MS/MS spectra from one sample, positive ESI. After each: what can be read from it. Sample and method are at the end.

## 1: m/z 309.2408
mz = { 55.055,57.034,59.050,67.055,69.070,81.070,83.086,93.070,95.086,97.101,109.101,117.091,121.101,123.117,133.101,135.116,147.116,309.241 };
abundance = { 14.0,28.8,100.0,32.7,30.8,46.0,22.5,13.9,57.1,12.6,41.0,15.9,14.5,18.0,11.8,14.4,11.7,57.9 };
label = ["C4H7+","C3H5O+","","C5H7+","C5H9+","C6H9+","C6H11+","C7H9+","C7H11+","C7H13+","C8H13+","","C9H13+","C9H15+","C10H13+","C10H15+","","precursor"]
Call: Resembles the [M+H-H2O]+ spectrum of MG 18:1 (m/z 339.2894); the precursor differs by -C2H6. Ion formula C19H33O3+. The formula is firmer than the structure. Elutes at 1557 s.

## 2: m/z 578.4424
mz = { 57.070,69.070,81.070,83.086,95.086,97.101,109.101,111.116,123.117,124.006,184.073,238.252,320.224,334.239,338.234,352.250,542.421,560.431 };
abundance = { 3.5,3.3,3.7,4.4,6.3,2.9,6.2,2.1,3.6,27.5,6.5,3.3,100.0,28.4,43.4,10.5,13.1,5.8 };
label = ["","","","C6H11+","C7H11+","","C8H13+","","","C2H6NO3S+","","","C16H34NO3S+","","C16H36NO4S+","C17H38NO4S+","C31H60NO4S+ loss of 2 H2O",""]
Call: C31H64NO6S+; most likely C31H63NO6S as [M+H]+. No structure assigned. Estimated probability 0.99. Elutes at 1559 s.
Chance of each structure for C31H63NO6S [M+H]+: CCCCCCCCCCCCCC(O)C(=O)NC(CS(=O)(=O)O)C(O)CCCCCCCCCCCCC, p=12%; CC(C)CCCCCCCCCCC(O)C(=O)NC(CS(=O)(=O)O)C(O)CCCCCCCCCCC(C)C (in silico), p=8%; something else, p=80%

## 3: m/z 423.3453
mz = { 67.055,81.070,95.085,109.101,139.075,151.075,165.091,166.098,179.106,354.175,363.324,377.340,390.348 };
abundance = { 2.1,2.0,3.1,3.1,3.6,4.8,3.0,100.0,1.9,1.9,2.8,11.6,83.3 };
label = ["","","","","","C9H11O2+","","C10H14O2+•","","","","C25H45O2+ loss of CH2O2",""]
Call: Ion formula probably C26H47O4+. Estimated probability 0.61. Elutes at 1560 s.

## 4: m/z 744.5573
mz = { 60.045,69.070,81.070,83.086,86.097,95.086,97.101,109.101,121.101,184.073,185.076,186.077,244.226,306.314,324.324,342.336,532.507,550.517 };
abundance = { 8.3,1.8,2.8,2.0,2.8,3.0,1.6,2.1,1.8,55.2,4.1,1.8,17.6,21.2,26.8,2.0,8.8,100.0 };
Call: Not annotated. Elutes at 1568 s.

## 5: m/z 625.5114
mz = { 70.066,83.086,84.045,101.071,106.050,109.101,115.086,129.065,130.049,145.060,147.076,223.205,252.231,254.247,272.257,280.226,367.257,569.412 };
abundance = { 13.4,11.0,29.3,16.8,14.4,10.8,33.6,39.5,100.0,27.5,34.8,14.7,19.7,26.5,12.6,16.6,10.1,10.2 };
label = ["C4H8N+","C6H11+","C4H6NO+","C4H9N2O+","C3H8NO3+","C8H13+","C5H11N2O+","C5H9N2O2+","C5H8NO3+","C5H9N2O3+","C5H11N2O3+","C15H27O+","C16H30NO+","C16H32NO+","C16H34NO2+","C17H30NO2+","C20H35N2O4+",""]
Call: C36H69N2O6+; most likely C36H68N2O6 as [M+H]+. No structure assigned. Class: Carboxylic acids and derivatives. Estimated probability 0.91. Elutes at 1574 s.
Chance of each structure for C36H68N2O6 [M+H]+: CC(C)CCCCCCCCCCCC(=O)OC(CCCCCCCCCCC(C)C)CC(=O)NC(CCC(N)=O)C(=O)O (in silico), p=11%; CCCCCCCCCCCCCC(CC(=O)NC(CCC(N)=O)C(=O)O)OC(=O)CCCCCCCCCCCC(C)C (in silico), p=4%; something else, p=85%

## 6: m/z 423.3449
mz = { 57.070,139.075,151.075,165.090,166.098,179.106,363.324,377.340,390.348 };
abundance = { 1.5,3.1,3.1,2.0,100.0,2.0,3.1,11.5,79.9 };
label = ["","","","","C10H14O2+•","","","C25H45O2+ loss of CH2O2",""]
Call: Ion formula probably C26H47O4+. Estimated probability 0.61. Elutes at 1581 s.

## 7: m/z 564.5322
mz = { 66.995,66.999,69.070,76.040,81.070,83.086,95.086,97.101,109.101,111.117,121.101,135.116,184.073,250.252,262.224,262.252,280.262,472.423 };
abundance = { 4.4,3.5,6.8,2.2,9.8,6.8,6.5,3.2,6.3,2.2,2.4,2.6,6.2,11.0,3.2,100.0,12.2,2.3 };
label = ["","","C5H9+","","C6H9+","C6H11+","C7H11+","","C8H13+","","","","","C17H32N+","","C18H32N+","C18H34NO+",""]
Call: C36H70NO3+; most likely C36H69NO3 as [M+H]+. No structure assigned. Estimated probability 0.97. Elutes at 1582 s.

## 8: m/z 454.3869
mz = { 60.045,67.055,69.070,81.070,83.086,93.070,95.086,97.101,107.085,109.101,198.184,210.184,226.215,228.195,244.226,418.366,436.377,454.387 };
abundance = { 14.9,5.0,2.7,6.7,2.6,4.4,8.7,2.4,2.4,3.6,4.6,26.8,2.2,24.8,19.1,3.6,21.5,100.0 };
label = ["C2H6NO+","C5H7+","C5H9+","C6H9+","C6H11+","C7H9+","C7H11+","C7H13+","C8H11+","C8H13+","C12H24NO+","C13H24NO+","C14H28NO+","C13H26NO2+","C14H30NO2+","C27H48NO2+ loss of 2 H2O","C27H50NO3+ loss of H2O","precursor"]
Call: The ion is C27H52NO4+. Estimated probability 0.99. Elutes at 1589 s.

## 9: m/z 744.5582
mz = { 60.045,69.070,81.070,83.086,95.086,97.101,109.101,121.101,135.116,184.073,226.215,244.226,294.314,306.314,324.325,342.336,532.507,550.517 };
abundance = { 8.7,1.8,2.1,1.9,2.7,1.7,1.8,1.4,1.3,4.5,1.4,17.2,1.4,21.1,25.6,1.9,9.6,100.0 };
label = ["C2H6NO+","","","","","","","","","","","C14H30NO2+","","C21H40N+","C21H42NO+","","C35H66NO2+","C35H68NO3+"]
Call: C41H78NO10+; most likely C41H77NO10 as [M+H]+. No structure assigned. Class: Sphingolipids. Estimated probability 0.92. Elutes at 1600 s.
Chance of each structure for C41H77NO10 [M+H]+: CCCCCCCCCCCCC(O)C(=O)NC(COC1OC(C(=O)O)C(O)C(O)C1O)C(O)CCCCCCCCCC1CC1CCCCCC, p=30%; something else, p=70%

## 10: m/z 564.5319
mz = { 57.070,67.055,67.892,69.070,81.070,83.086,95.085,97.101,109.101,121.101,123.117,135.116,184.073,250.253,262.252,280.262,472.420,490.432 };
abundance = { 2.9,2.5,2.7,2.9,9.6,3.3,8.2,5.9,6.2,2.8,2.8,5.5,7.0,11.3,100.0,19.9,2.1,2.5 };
label = ["","","","","C6H9+","","C7H11+","C7H13+","C8H13+","","","C10H15+","","C17H32N+","C18H32N+","C18H34NO+","",""]
Call: C36H70NO3+; most likely C36H69NO3 as [M+H]+. No structure assigned. Estimated probability 0.97. Elutes at 1606 s.

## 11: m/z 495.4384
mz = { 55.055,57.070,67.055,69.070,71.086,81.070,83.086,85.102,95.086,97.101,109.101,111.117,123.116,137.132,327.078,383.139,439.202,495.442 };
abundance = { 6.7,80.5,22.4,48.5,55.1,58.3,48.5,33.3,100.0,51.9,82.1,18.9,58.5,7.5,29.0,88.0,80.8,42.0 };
label = ["C4H7+","C4H9+","C5H7+","C5H9+","C5H11+","C6H9+","C6H11+","C6H13+","C7H11+","C7H13+","C8H13+","C8H15+","C9H15+","C10H17+","","","","precursor"]
Call: The ion is C31H59O4+. May be an in-source fragment. Estimated probability 0.93. Elutes at 1612 s.

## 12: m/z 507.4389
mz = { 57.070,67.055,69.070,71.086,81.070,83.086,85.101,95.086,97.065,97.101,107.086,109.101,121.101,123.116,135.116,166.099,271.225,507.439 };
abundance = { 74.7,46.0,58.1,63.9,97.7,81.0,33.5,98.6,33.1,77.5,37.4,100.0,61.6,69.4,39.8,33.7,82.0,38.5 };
label = ["C4H9+","C5H7+","C5H9+","C5H11+","C6H9+","C6H11+","C6H13+","C7H11+","C6H9O+","C7H13+","C8H11+","C8H13+","C9H13+","C9H15+","C10H15+","C10H14O2+•","C16H31O3+","precursor"]
Call: Ion formula probably C32H59O4+. May be an in-source fragment. Estimated probability 0.75. Elutes at 1620 s.

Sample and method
Organism or sample type: Planococcus maritimus
Mass spectrometer: Q Exactive Plus
Preparation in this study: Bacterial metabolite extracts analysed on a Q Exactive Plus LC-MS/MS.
Setting: Wadden Sea isolate
Material: bacterial metabolite extract
Dataset: microbeMASST submission MPI Bremen
